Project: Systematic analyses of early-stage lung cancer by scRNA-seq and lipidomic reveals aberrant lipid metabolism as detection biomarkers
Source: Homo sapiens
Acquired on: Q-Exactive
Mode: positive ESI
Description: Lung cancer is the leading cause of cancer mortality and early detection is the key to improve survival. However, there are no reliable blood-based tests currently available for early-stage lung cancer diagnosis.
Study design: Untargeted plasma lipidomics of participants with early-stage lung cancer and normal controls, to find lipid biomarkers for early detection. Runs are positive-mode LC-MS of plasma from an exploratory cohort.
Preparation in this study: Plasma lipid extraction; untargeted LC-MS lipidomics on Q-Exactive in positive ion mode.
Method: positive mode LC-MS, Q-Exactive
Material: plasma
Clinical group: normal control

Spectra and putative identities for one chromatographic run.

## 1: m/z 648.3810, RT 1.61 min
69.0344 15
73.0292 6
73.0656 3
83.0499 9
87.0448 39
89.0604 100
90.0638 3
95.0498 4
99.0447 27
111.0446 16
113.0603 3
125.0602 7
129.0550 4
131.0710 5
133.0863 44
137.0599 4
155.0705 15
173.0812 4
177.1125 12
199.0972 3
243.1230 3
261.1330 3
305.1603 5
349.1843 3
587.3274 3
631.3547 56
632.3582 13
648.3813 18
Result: C28H58NO15+; most likely C28H54O15 as [M+NH4]+. No structure assigned.
Candidates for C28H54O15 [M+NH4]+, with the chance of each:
- OCCOCCOCCOCCOCCOCCOC1COC2C(OCCOCCOCCOCCOCCO)COC12 (in silico) (8%)
- O=C(O)CCCCC(=O)OCCOCCOCCOCCOCCOCCOCCOCCOCCOCCOCCO (5%)
- none of these (87%)
Assigned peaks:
- 69.0344 C4H5O+
- 73.0292 C3H5O2+
- 83.0499 C5H7O+
- 87.0448 C4H7O2+
- 89.0604 C4H9O2+
- 99.0447 C5H7O2+
- 111.0446 C6H7O2+
- 125.0602 C7H9O2+
- 131.0710 C6H11O3+
- 133.0863 C6H13O3+
- 155.0705 C8H11O3+
- 173.0812 C8H13O4+
- 177.1125 C8H17O4+
- 305.1603 C14H25O7+
- 631.3547 C28H55O15+ loss of NH3
- 648.3813 C28H58NO15+ (precursor)

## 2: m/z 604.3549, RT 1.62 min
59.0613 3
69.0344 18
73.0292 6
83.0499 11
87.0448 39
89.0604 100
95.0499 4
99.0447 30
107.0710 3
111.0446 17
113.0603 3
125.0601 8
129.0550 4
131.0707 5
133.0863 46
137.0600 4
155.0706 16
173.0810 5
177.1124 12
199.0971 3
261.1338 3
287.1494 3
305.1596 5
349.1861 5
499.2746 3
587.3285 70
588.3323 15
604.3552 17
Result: C26H54NO14+; most likely C26H50O14 as [M+NH4]+. No structure assigned.
Assigned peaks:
- 69.0344 C4H5O+
- 73.0292 C3H5O2+
- 83.0499 C5H7O+
- 87.0448 C4H7O2+
- 89.0604 C4H9O2+
- 95.0499 C6H7O+
- 99.0447 C5H7O2+
- 111.0446 C6H7O2+
- 125.0601 C7H9O2+
- 131.0707 C6H11O3+
- 133.0863 C6H13O3+
- 155.0706 C8H11O3+
- 173.0810 C8H13O4+
- 177.1124 C8H17O4+
- 305.1596 C14H25O7+
- 587.3285 C26H51O14+ loss of NH3
- 604.3552 C26H54NO14+ (precursor)

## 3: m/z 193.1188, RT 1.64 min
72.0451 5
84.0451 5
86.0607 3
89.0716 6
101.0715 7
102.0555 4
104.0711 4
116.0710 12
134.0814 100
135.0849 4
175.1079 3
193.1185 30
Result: C7H17N2O4+; most likely C7H16N2O4 as [M+H]+. No structure assigned. Class: Carboxylic acids and derivatives.
Candidates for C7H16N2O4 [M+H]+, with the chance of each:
- NC(=O)CCNC(CO)(CO)CO (49%)
- none of these (51%)
Assigned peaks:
- 72.0451 C3H6NO+
- 84.0451 C4H6NO+
- 89.0716 C3H9N2O+
- 101.0715 C4H9N2O+ loss of C3H8O3
- 102.0555 C4H8NO2+ loss of C3H9NO2
- 104.0711 C4H10NO2+ loss of C3H7NO2
- 116.0710 C5H10NO2+ loss of C2H7NO2
- 134.0814 C5H12NO3+ loss of C2H5NO
- 193.1185 C7H17N2O4+ (precursor)

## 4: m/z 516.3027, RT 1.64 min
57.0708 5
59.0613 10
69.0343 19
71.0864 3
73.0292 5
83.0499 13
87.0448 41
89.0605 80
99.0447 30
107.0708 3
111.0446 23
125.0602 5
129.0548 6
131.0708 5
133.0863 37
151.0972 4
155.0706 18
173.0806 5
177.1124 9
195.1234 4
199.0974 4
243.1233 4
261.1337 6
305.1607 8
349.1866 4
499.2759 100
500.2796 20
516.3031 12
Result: C22H46NO12+; most likely C22H42O12 as [M+NH4]+. No structure assigned.
Candidates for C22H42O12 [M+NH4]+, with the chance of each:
- OCCOCCOCCOCCOC1COC2C(OCCOCCOCCOCCO)COC12 (35%)
- O=C(CCCCC(=O)OCCOCCOCCOCCO)OCCOCCOCCOCCO (16%)
- none of these (49%)
Assigned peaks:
- 57.0708 C4H9+
- 69.0343 C4H5O+
- 73.0292 C3H5O2+
- 83.0499 C5H7O+
- 87.0448 C4H7O2+
- 89.0605 C4H9O2+
- 99.0447 C5H7O2+
- 111.0446 C6H7O2+
- 125.0602 C7H9O2+
- 129.0548 C6H9O3+
- 131.0708 C6H11O3+
- 133.0863 C6H13O3+
- 155.0706 C8H11O3+
- 173.0806 C8H13O4+
- 177.1124 C8H17O4+
- 261.1337 C12H21O6+
- 499.2759 C22H43O12+ loss of NH3
- 516.3031 C22H46NO12+ (precursor)

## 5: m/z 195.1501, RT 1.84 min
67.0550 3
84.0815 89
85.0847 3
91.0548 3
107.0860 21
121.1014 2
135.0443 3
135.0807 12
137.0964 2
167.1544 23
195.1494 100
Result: Ion formula C11H19N2O+; adduct and structure open.
Assigned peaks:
- 84.0815 C5H10N+
- 107.0860 C8H11+ loss of C3H8N2O
- 135.0807 C9H11O+ loss of C2H8N2
- 167.1544 C10H19N2+ loss of CO
- 195.1494 C11H19N2O+ (precursor)

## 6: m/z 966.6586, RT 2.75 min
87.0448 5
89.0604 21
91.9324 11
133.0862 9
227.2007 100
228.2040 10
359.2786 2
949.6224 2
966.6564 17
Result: C46H96NO19+; most likely C46H92O19 as [M+NH4]+. No structure assigned.
Candidates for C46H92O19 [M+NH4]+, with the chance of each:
- CCCCCCCCCCCC(=O)OCCOCCOCCOCCOCCOCCOCCOCCOCCOCCOCCOCCOCCOCCOCCOCCOCCO (in silico) (19%)
- none of these (81%)
Assigned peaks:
- 87.0448 C4H7O2+
- 89.0604 C4H9O2+
- 133.0862 C6H13O3+
- 227.2007 C14H27O2+
- 966.6564 C46H96NO19+ (precursor)

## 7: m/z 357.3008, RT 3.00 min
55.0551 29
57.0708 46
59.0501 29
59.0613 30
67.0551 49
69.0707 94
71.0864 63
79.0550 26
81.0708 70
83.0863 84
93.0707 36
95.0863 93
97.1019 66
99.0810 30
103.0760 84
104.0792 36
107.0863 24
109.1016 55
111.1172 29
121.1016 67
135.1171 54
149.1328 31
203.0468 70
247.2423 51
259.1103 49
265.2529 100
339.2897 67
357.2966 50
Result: Level 3: C21H40O4 | [M+H]+ | MG 18:1 or isomer.
Assigned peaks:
- 55.0551 C4H7+
- 57.0708 C4H9+
- 67.0551 C5H7+
- 69.0707 C5H9+
- 71.0864 C5H11+
- 79.0550 C6H7+
- 81.0708 C6H9+
- 83.0863 C6H11+
- 93.0707 C7H9+
- 95.0863 C7H11+
- 97.1019 C7H13+
- 99.0810 C6H11O+
- 107.0863 C8H11+
- 109.1016 C8H13+
- 111.1172 C8H15+
- 121.1016 C9H13+
- 135.1171 C10H15+
- 149.1328 C11H17+
- 247.2423 C18H31+
- 265.2529 C18H33O+ loss of C3H8O3
- 339.2897 C21H39O3+ loss of H2O

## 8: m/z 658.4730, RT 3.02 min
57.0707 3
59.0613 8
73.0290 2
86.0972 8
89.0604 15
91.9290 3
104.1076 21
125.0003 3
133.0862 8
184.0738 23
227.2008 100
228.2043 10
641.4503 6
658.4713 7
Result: Ion formula C32H68NO12+; adduct and structure open. Class: Fatty Acyls.
Assigned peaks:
- 89.0604 C4H9O2+
- 133.0862 C6H13O3+
- 227.2008 C14H27O2+
- 641.4503 C32H65O12+ loss of NH3
- 658.4713 C32H68NO12+ (precursor)

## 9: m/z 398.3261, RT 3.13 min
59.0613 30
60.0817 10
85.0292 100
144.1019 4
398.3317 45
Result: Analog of CAR 16:0; mass difference -2.0157, -H2. Likely C23H43NO4, observed as [M+H]+. Suggests two fewer hydrogens (one more ring or double bond). The link is tentative.
Assigned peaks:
- 60.0817 C3H10N+
- 85.0292 C4H5O2+
- 144.1019 C7H14NO2+
- 398.3317 C23H44NO4+ (precursor)

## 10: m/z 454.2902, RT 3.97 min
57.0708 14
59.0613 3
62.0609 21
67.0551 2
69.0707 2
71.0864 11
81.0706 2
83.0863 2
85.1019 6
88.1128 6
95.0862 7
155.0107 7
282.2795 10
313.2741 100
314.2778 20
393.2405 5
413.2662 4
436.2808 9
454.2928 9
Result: C21H44NO7P, seen as [M+H]+: LPE 16:0.
Assigned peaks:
- 57.0708 C4H9+
- 62.0609 C2H8NO+
- 67.0551 C5H7+
- 69.0707 C5H9+
- 71.0864 C5H11+
- 81.0706 C6H9+
- 83.0863 C6H11+
- 85.1019 C6H13+
- 95.0862 C7H11+
- 155.0107 C3H8O5P+
- 282.2795 C18H36NO+
- 313.2741 C19H37O3+
- 393.2405 C19H38O6P+ loss of C2H7NO
- 454.2928 C21H45NO7P+ (precursor)

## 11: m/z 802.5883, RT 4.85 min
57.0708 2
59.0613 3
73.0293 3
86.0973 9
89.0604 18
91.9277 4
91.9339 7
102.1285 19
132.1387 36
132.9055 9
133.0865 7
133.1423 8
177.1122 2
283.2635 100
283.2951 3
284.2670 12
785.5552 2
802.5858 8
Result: Ion formula C40H84NO14+; adduct and structure open. Class: Fatty Acyls.
Assigned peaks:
- 89.0604 C4H9O2+
- 133.0865 C6H13O3+
- 283.2635 C18H35O2+
- 802.5858 C40H84NO14+ (precursor)

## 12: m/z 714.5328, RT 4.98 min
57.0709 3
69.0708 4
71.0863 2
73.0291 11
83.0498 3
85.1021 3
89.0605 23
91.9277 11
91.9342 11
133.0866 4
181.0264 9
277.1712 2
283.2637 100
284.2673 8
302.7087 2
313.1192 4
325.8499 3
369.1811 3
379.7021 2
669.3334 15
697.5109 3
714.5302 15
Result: C36H76NO12+; most likely C36H72O12 as [M+NH4]+. No structure assigned.
Candidates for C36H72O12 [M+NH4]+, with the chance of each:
- CCCCCCCCCCCCCCCC(=O)OCCOCCOCCOCCOCCOCCOCCOCCOCCOCCO (51%)
- none of these (49%)
Assigned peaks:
- 69.0708 C5H9+
- 73.0291 C3H5O2+
- 89.0605 C4H9O2+
- 133.0866 C6H13O3+
- 283.2637 C18H35O2+

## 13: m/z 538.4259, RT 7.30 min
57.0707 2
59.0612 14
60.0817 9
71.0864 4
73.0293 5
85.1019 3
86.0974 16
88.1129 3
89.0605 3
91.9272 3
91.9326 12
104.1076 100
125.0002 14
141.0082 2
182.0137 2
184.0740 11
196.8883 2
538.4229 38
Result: Ion formula C28H61NO6P+; adduct and structure open. Class: Glycerophospholipids.
Assigned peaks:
- 60.0817 C3H10N+
- 71.0864 C5H11+
- 73.0293 C3H5O2+
- 86.0974 C5H12N+
- 104.1076 C5H14NO+
- 125.0002 C2H6O4P+
- 184.0740 C5H15NO4P+
- 538.4229 C28H61NO6P+ (precursor)

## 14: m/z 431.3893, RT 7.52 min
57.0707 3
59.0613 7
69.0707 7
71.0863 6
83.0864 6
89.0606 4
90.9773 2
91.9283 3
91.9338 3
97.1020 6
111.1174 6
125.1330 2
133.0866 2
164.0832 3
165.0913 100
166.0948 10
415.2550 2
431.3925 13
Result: Ion formula C29H51O2+; adduct and structure open. Class: Prenol lipids.
Assigned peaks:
- 69.0707 C5H9+
- 71.0863 C5H11+
- 83.0864 C6H11+
- 97.1020 C7H13+
- 111.1174 C8H15+
- 165.0913 C10H13O2+
- 431.3925 C29H51O2+ (precursor)

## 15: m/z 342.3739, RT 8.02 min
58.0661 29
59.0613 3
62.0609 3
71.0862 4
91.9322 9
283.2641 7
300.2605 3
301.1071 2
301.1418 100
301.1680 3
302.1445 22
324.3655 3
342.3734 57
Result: Unassigned.

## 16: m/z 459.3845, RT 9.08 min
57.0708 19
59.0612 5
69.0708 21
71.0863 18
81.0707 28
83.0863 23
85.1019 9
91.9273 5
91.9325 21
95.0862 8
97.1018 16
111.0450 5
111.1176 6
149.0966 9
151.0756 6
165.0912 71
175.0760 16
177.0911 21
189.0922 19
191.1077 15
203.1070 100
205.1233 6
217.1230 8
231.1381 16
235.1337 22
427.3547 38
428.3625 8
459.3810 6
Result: Ion formula C30H51O3+; adduct and structure open.
Assigned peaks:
- 57.0708 C4H9+
- 69.0708 C5H9+
- 71.0863 C5H11+
- 81.0707 C6H9+
- 83.0863 C6H11+
- 85.1019 C6H13+
- 95.0862 C7H11+
- 97.1018 C7H13+
- 111.0450 C6H7O2+
- 111.1176 C8H15+
- 149.0966 C10H13O+
- 151.0756 C9H11O2+
- 165.0912 C10H13O2+
- 175.0760 C11H11O2+
- 177.0911 C11H13O2+
- 189.0922 C12H13O2+
- 191.1077 C12H15O2+
- 203.1070 C13H15O2+
- 205.1233 C13H17O2+
- 217.1230 C14H17O2+
- 231.1381 C15H19O2+
- 235.1337 C14H19O3+
- 459.3810 C30H51O3+ (precursor)

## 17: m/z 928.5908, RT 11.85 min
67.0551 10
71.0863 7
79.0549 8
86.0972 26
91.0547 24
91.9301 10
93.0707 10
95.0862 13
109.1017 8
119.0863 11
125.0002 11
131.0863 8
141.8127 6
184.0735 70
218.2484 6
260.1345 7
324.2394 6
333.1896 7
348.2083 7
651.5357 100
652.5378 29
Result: Level 4: C49H87NO13P+.
Assigned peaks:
- 67.0551 C5H7+
- 71.0863 C5H11+
- 79.0549 C6H7+
- 86.0972 C5H12N+
- 91.0547 C7H7+
- 93.0707 C7H9+
- 95.0862 C7H11+
- 109.1017 C8H13+
- 119.0863 C9H11+
- 125.0002 C2H6O4P+
- 131.0863 C10H11+
- 184.0735 C5H15NO4P+
- 324.2394 C15H34NO6+

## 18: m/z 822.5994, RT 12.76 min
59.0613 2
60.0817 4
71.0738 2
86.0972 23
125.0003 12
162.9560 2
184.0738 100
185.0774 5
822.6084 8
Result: Ion formula C45H86NNaO8P+; adduct and structure open. This ion alone may not settle the call.
Assigned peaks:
- 86.0972 C5H12N+
- 822.6084 C45H86NNaO8P+ (precursor)

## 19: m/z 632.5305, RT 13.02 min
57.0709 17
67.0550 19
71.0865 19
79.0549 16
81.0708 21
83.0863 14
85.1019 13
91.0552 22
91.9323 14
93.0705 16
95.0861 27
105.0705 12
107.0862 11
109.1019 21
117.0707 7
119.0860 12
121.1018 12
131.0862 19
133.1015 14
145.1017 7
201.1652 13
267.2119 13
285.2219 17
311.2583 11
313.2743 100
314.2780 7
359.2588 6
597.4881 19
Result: C39H70NO5+; most likely C39H66O5 as [M+NH4]+. No structure assigned.
Assigned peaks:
- 57.0709 C4H9+
- 67.0550 C5H7+
- 71.0865 C5H11+
- 79.0549 C6H7+
- 81.0708 C6H9+
- 83.0863 C6H11+
- 85.1019 C6H13+
- 91.0552 C7H7+
- 93.0705 C7H9+
- 95.0861 C7H11+
- 105.0705 C8H9+
- 107.0862 C8H11+
- 109.1019 C8H13+
- 117.0707 C9H9+
- 119.0860 C9H11+
- 121.1018 C9H13+
- 131.0862 C10H11+
- 133.1015 C10H13+
- 145.1017 C11H13+
- 201.1652 C15H21+
- 267.2119 C20H27+
- 285.2219 C20H29O+
- 311.2583 C19H35O3+
- 313.2743 C19H37O3+
- 359.2588 C23H35O3+
- 597.4881 C39H65O4+ loss of H2O + NH3

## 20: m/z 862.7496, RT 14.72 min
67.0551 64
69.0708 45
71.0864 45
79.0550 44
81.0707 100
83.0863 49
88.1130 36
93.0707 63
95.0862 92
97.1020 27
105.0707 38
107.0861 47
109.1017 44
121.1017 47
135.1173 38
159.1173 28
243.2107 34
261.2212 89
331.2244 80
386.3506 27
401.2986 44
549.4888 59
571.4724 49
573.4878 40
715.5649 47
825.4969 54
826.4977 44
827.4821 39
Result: Ion formula C53H100NO7+; adduct and structure open. Class: Glycerolipids.
Assigned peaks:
- 67.0551 C5H7+
- 69.0708 C5H9+
- 71.0864 C5H11+
- 79.0550 C6H7+
- 81.0707 C6H9+
- 83.0863 C6H11+
- 93.0707 C7H9+
- 95.0862 C7H11+
- 97.1020 C7H13+
- 105.0707 C8H9+
- 107.0861 C8H11+
- 109.1017 C8H13+
- 121.1017 C9H13+
- 135.1173 C10H15+
- 159.1173 C12H15+
- 243.2107 C18H27+
- 261.2212 C18H29O+
- 549.4888 C35H65O4+
- 573.4878 C37H65O4+

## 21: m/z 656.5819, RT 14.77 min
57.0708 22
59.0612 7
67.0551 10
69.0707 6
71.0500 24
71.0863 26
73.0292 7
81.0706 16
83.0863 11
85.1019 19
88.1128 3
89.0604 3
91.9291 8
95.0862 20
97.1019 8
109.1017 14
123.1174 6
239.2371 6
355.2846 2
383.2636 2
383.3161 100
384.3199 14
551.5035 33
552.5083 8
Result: C39H78NO6+; most likely C39H74O6 as [M+NH4]+. No structure assigned.
Assigned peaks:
- 57.0708 C4H9+
- 67.0551 C5H7+
- 69.0707 C5H9+
- 71.0500 C4H7O+
- 71.0863 C5H11+
- 73.0292 C3H5O2+
- 81.0706 C6H9+
- 83.0863 C6H11+
- 85.1019 C6H13+
- 95.0862 C7H11+
- 97.1019 C7H13+
- 109.1017 C8H13+
- 123.1174 C9H15+
- 239.2371 C16H31O+
- 383.3161 C23H43O4+
- 551.5035 C35H67O4+

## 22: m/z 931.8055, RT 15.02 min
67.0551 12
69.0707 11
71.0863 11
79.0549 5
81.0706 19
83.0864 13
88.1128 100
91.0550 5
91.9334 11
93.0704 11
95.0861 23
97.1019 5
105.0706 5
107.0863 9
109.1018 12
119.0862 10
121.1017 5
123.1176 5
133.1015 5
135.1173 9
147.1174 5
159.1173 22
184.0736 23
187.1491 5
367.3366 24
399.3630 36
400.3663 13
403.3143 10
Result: Ion formula C57H107N2O7+; adduct and structure open. This ion alone may not settle the call.
Assigned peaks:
- 67.0551 C5H7+
- 69.0707 C5H9+
- 71.0863 C5H11+
- 79.0549 C6H7+
- 81.0706 C6H9+
- 83.0864 C6H11+
- 88.1128 C5H14N+
- 91.0550 C7H7+
- 93.0704 C7H9+
- 95.0861 C7H11+
- 97.1019 C7H13+
- 105.0706 C8H9+
- 107.0863 C8H11+
- 109.1018 C8H13+
- 119.0862 C9H11+
- 121.1017 C9H13+
- 123.1176 C9H15+
- 133.1015 C10H13+
- 135.1173 C10H15+
- 147.1174 C11H15+
- 159.1173 C12H15+
- 187.1491 C14H19+
- 403.3143 C28H39N2+
